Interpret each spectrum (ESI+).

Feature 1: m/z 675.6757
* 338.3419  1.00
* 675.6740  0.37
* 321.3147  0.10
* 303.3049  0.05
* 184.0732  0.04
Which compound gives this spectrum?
Ion formula C44H87N2O2+; adduct and structure open. Class: Fatty Acyls. Eluted at 4.5 min.
Assigned peaks: m/z 303.3049 C22H39+ | m/z 321.3147 C22H41O+ | m/z 338.3419 C22H44NO+ | m/z 675.6740 C44H87N2O2+ (precursor)

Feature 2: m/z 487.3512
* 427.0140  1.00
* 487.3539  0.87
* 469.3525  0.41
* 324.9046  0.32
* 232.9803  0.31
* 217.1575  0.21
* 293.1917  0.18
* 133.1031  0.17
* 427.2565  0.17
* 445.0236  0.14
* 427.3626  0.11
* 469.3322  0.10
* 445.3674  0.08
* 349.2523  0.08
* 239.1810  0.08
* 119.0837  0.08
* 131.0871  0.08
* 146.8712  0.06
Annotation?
Not annotated. Eluted at 4.6 min.

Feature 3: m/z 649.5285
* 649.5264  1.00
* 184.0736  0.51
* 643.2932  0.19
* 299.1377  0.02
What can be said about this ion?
Level 3: SM 30:0;O2 | C35H73N2O6P | [M+H]+. Eluted at 4.7 min.
Assigned peaks: m/z 184.0736 C5H15NO4P+ | m/z 299.1377 C10H24N2O6P+ | m/z 649.5264 C35H74N2O6P+ (precursor)

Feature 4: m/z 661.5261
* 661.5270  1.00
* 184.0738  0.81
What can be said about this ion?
Level 3: SM 31:1;O2 | C36H73N2O6P | [M+H]+. Eluted at 4.7 min.
Assigned peaks: m/z 184.0738 C5H15NO4P+ | m/z 661.5270 C36H74N2O6P+ (precursor)

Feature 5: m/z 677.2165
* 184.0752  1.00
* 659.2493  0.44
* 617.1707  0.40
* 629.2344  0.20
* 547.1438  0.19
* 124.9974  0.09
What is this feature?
Unassigned. Eluted at 4.7 min.

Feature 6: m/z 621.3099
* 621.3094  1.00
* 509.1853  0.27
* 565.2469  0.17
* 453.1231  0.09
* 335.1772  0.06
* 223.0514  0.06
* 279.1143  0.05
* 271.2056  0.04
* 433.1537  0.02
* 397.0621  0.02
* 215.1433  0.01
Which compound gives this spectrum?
Likely formula C33H50O7P2 ([M+H]+, ion C33H51O7P2+). Class: Benzene and substituted derivatives. Eluted at 4.8 min.
Structure candidates for C33H50O7P2 [M+H]+, most likely first: CC(C)(C)c1ccc(OP2OCC3(CO2)COP(=O)(Oc2ccc(C(C)(C)C)cc2C(C)(C)C)OC3)c(C(C)(C)C)c1, p=0.30 | CC(C)(C)c1ccc(OP2(=O)OCC3(CO2)COP(=O)(c2ccc(C(C)(C)C)cc2C(C)(C)C)OC3)c(C(C)(C)C)c1 (in silico), p=0.04 | other, p=0.66
Assigned peaks: m/z 215.1433 C15H19O+ | m/z 223.0514 C11H12O3P+ | m/z 271.2056 C19H27O+ | m/z 397.0621 C17H19O7P2+ | m/z 433.1537 C19H31O7P2+ | m/z 453.1231 C21H27O7P2+ | m/z 509.1853 C25H35O7P2+ | m/z 565.2469 C29H43O7P2+ (loss of C4H8) | m/z 621.3094 C33H51O7P2+ (precursor)

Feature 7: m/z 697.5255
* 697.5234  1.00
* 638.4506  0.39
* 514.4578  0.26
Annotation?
[M+Na]+ of SM 32:1;O2, C37H75N2O6P. Eluted at 5.1 min.
Assigned peaks: m/z 638.4506 C34H66NNaO6P+ (loss of C3H9N) | m/z 697.5234 C37H75N2NaO6P+ (precursor)

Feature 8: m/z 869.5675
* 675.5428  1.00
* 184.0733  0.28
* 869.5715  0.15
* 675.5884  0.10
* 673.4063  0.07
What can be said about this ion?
Not annotated. Eluted at 5.1 min.

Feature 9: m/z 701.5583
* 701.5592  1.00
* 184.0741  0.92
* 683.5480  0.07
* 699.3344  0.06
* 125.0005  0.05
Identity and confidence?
Fragments are those of a sphingomyelin. Mass fits SM 34:2;O2, C39H77N2O6P, as [M+H]+. Eluted at 5.2 min.
Assigned peaks: m/z 125.0005 C2H6O4P+ | m/z 184.0741 C5H15NO4P+ | m/z 683.5480 C39H76N2O5P+ (loss of H2O) | m/z 701.5592 C39H78N2O6P+ (precursor)

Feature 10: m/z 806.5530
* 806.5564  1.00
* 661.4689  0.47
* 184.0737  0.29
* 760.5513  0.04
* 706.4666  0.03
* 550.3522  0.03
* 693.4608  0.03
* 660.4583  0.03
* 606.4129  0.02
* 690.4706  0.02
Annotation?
Unknown. Eluted at 5.4 min.

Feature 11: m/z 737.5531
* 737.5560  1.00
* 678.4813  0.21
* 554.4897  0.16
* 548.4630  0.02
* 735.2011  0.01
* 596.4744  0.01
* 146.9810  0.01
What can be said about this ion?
Likely formula C40H79N2O6P ([M+Na]+, ion C40H79N2NaO6P+). Eluted at 5.6 min.
Assigned peaks: m/z 554.4897 C35H65NNaO2+ | m/z 678.4813 C37H70NNaO6P+ (loss of C3H9N) | m/z 737.5560 C40H79N2NaO6P+ (precursor)

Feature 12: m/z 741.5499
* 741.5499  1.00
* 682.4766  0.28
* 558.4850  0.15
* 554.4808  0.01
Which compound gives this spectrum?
Likely formula C39H79N2O7P ([M+Na]+, ion C39H79N2NaO7P+). Class: Sphingolipids. Eluted at 5.6 min.
Assigned peaks: m/z 558.4850 C34H65NNaO3+ | m/z 682.4766 C36H70NNaO7P+ (loss of C3H9N) | m/z 741.5499 C39H79N2NaO7P+ (precursor)

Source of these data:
Organism listed for the study: Homo sapiens/Rattus norvegicus
Method: QTOF positive mode
Project: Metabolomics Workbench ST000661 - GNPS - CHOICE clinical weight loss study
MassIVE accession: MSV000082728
